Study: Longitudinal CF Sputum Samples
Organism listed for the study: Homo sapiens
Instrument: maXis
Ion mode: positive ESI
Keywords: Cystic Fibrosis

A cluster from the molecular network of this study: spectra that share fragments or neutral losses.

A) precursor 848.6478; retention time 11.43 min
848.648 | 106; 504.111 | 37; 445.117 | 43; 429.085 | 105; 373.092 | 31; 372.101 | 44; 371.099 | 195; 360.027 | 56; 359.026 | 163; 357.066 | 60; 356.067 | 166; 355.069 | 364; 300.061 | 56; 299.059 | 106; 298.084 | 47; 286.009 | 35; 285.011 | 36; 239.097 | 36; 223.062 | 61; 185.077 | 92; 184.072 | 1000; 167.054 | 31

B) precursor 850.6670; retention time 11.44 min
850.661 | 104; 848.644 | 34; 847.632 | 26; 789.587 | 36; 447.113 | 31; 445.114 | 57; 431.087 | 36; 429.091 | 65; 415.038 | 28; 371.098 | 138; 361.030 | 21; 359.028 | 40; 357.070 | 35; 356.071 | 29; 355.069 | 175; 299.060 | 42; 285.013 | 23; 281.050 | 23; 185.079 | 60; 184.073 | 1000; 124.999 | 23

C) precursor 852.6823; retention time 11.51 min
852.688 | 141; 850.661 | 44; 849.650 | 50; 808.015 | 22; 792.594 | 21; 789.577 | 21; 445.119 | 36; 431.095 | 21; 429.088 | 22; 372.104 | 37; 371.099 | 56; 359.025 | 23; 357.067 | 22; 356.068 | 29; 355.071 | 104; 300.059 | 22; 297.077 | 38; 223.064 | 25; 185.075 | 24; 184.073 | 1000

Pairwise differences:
B to C: +2.015, +H2
A to C: +4.034, +H4

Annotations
C: [M+H]+ of PC O-42:4, C50H94NO7P (rule-based lipid annotation).
B: Lipid: PC O-42:5 (C50H92NO7P, [M+H]+).
A: Lipid: PC O-42:6 (C50H90NO7P, [M+H]+). Sum composition; the individual chains are not resolved.
